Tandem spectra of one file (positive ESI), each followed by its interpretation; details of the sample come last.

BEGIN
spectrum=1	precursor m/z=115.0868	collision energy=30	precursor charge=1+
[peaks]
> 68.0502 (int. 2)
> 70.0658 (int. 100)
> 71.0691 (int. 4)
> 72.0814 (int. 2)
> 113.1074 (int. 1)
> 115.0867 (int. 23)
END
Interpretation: Ion C5H11N2O+, likely [M+H]+ of C5H10N2O; structure open. Retention time: 6.3 min.
Possible structures (probability): 3-aminopiperidin-2-one, NC1CCCNC1=O as [M+H]+: 12% | Ornithine, NCCCC(N)C(=O)O as [M+H-H2O]+: 12% | prolinamide, NC(=O)C1CCCN1 as [M+H]+: 11% | other: 65%
Peaks: 115.0867 precursor | 70.0658 C4H8N+

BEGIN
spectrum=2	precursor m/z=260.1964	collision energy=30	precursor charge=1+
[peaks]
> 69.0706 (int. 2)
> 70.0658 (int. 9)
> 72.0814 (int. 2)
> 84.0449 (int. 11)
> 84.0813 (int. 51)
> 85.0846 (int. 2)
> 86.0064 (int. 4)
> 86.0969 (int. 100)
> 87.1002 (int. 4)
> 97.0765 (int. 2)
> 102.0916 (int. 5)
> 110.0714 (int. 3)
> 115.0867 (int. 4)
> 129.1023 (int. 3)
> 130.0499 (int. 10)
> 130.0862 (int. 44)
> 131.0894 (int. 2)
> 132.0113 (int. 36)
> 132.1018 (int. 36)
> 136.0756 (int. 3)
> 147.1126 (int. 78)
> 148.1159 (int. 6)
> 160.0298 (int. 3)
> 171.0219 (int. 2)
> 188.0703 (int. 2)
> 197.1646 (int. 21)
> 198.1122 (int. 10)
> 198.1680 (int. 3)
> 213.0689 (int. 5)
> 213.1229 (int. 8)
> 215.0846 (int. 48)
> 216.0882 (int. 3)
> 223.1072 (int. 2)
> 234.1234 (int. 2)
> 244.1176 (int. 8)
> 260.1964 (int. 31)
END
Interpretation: Ion C12H26N3O3+, likely [M+H]+ of C12H25N3O3; structure open. Retention time: 6.3 min.
Peaks: 260.1964 precursor | 197.1646 C11H21N2O+ | 147.1126 C6H15N2O2+ | 132.1018 C6H14NO2+ | 130.0862 C6H12NO2+ | 130.0499 C5H8NO3+ | 115.0867 C5H11N2O+ | 102.0916 C5H12NO+ | 86.0969 C5H12N+ | 84.0813 C5H10N+ | 84.0449 C4H6NO+ | 70.0658 C4H8N+

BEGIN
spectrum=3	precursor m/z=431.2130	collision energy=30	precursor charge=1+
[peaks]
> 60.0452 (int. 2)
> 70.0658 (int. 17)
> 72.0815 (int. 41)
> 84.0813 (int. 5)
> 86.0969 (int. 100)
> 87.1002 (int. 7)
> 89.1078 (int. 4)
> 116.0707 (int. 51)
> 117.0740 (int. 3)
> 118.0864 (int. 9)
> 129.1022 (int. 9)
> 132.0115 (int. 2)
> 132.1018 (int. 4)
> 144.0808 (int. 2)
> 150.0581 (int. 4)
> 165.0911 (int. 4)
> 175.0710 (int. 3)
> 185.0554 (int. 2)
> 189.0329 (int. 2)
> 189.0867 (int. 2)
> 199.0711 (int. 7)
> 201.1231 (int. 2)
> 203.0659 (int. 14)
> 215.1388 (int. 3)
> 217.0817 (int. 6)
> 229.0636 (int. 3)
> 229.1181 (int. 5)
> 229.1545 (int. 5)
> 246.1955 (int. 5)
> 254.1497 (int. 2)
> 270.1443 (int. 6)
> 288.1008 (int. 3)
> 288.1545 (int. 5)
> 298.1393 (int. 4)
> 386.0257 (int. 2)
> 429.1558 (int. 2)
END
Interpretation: Ion C18H31N4O8+, likely [M+H]+ of C18H30N4O8; structure open. Retention time: 6.3 min.
Possible structures for C18H30N4O8 [M+H]+ (probability): CC(C)CC(NC(=O)C(CC(=O)O)NC(=O)C(N)CO)C(=O)N1CCCC1C(=O)O (in silico): 9% | CCC(C)C(NC(=O)C(CC(=O)O)NC(=O)C(N)CO)C(=O)N1CCCC1C(=O)O (in silico): 3% | other: 88%
Peaks: 298.1393 C13H20N3O5+ | 288.1545 C12H22N3O5+ | 270.1443 C12H20N3O4+ | 246.1955 C15H24N3+ | 229.1545 C11H21N2O3+ | 229.1181 C10H17N2O4+ | 217.0817 C8H13N2O5+ | 203.0659 C7H11N2O5+ | 199.0711 C8H11N2O4+ | 129.1022 C6H13N2O+ | 118.0864 C5H12NO2+ | 116.0707 C5H10NO2+ | 86.0969 C5H12N+ | 84.0813 C5H10N+ | 72.0815 C4H10N+ | 70.0658 C4H8N+

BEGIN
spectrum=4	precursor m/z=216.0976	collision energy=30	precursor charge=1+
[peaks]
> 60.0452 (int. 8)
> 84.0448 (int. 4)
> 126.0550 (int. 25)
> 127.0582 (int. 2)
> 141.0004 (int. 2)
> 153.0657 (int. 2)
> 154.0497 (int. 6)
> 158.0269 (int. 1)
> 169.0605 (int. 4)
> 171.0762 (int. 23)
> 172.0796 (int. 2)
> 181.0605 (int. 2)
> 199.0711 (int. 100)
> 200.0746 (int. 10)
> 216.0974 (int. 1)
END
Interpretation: Ion formula C8H14N3O4+; adduct and structure open. Class: Carboxylic acids and derivatives. Retention time: 6.4 min.
Peaks: 216.0974 precursor | 199.0711 C8H11N2O4+ | 171.0762 C7H11N2O3+ | 154.0497 C7H8NO3+ | 126.0550 C6H8NO2+ | 84.0448 C4H6NO+ | 60.0452 C2H6NO+

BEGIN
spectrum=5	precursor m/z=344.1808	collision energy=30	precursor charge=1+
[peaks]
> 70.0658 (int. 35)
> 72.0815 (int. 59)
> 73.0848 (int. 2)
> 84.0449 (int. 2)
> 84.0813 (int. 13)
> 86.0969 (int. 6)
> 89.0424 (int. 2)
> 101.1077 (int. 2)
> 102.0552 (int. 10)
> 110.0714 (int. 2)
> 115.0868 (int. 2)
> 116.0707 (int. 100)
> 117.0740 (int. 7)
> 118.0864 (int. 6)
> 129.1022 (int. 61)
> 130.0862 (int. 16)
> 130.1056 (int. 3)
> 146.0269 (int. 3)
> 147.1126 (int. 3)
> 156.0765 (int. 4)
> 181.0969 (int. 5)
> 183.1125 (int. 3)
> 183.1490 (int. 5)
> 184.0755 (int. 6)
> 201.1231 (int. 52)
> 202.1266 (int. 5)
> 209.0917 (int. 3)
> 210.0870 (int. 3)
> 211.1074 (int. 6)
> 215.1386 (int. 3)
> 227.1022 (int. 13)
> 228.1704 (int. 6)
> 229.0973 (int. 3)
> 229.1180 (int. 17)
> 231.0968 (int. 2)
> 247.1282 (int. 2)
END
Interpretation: Ion formula C15H26N3O6+; adduct and structure open. Possibly formed in the source. Retention time: 6.4 min.
Peaks: 229.1180 C10H17N2O4+ | 228.1704 C11H22N3O2+ | 227.1022 C10H15N2O4+ | 211.1074 C10H15N2O3+ | 201.1231 C9H17N2O3+ | 184.0755 C12H10NO+ | 183.1490 C10H19N2O+ | 181.0969 C9H13N2O2+ | 156.0765 C6H10N3O2+ | 130.0862 C6H12NO2+ | 129.1022 C6H13N2O+ | 118.0864 C5H12NO2+ | 116.0707 C5H10NO2+ | 102.0552 C4H8NO2+ | 86.0969 C5H12N+ | 84.0813 C5H10N+ | 72.0815 C4H10N+ | 70.0658 C4H8N+

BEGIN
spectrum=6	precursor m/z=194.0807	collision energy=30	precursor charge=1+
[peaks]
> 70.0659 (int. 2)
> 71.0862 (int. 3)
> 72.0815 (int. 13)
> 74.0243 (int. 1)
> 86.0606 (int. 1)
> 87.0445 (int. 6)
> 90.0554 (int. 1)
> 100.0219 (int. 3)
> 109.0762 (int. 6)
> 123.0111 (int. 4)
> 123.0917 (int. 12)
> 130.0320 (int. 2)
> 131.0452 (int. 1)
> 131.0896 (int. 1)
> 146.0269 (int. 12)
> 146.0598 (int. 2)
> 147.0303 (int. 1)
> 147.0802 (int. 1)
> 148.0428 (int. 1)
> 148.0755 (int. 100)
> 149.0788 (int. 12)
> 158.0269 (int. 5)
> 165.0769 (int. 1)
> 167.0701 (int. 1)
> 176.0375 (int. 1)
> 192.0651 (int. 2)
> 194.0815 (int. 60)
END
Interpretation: Ion C10H12NO3+, likely [M+H]+ of C10H11NO3; structure open. Retention time: 6.4 min.
Peaks: 194.0815 precursor | 148.0755 C9H10NO+ | 87.0445 C4H7O2+

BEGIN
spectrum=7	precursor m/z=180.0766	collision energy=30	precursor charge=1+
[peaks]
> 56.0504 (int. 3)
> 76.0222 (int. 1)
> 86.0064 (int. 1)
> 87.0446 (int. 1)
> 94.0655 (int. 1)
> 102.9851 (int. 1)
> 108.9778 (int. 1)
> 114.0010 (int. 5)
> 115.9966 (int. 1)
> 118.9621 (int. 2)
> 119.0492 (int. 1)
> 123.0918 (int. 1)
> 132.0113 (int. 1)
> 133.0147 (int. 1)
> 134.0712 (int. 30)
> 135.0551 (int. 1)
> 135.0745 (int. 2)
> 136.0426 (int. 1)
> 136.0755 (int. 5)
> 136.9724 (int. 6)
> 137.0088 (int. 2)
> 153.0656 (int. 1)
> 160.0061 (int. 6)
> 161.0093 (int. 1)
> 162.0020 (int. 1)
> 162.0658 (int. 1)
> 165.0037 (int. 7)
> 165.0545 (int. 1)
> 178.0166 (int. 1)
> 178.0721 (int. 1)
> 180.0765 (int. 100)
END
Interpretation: Ion formula C8H10N3O2+; adduct and structure open. Retention time: 6.4 min.
Possible structures for C8H9N3O2 [M+H]+ (probability): 5,6,7,8-tetrahydropyrido[3,4-b]pyrazine-7-carboxylic acid, O=C(O)C1Cc2nccnc2CN1: 31% | other: 69%
Peaks: 180.0765 precursor | 134.0712 C7H8N3+ | 94.0655 C6H8N+ | 56.0504 C3H6N+

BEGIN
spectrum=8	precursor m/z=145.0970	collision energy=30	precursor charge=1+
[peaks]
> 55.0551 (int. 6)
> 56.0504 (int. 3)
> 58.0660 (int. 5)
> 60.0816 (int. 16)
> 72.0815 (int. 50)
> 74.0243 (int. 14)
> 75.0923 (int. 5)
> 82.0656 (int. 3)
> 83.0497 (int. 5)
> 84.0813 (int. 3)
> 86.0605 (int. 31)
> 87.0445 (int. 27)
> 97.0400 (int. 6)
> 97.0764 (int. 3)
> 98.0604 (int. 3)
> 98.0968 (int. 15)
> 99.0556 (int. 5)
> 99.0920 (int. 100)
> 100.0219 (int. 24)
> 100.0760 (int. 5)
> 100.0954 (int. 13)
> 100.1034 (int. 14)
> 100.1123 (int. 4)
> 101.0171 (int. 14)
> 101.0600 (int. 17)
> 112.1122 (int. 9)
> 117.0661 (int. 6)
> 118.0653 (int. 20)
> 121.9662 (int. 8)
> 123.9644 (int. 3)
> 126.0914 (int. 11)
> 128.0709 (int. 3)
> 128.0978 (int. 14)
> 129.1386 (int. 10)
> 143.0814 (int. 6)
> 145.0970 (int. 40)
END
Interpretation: Ion C6H13N2O2+, likely [M+H]+ of C6H12N2O2; structure open. Retention time: 6.4 min.
Peaks: 145.0970 precursor | 117.0661 C4H9N2O2+ | 101.0600 C5H9O2+ | 100.0760 C5H10NO+ | 99.0920 C5H11N2+ | 99.0556 C4H7N2O+ | 97.0400 C4H5N2O+ | 87.0445 C4H7O2+ | 86.0605 C4H8NO+ | 83.0497 C5H7O+ | 75.0923 C3H11N2+ | 74.0243 C2H4NO2+ | 72.0815 C4H10N+ | 60.0816 C3H10N+ | 58.0660 C3H8N+ | 55.0551 C4H7+

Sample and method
Species: Mus musculus gut microbiota
Instrument: Thermo Q Exactive Orbitrap
Study design: Fecal microbiota from mice were cultured anaerobically with 13C-labelled inulin or 13C-cellulose to trace fiber-derived metabolites. The design pairs each mouse sample across the two fibers, and the culture medium was analysed by stable isotope-resolved metabolomics.
Method: HILIC positive mode
Time: 24 h
Dose: 4 g/L
Material: culture medium of fecal microbiota
Treatment: 13C-cellulose
Project: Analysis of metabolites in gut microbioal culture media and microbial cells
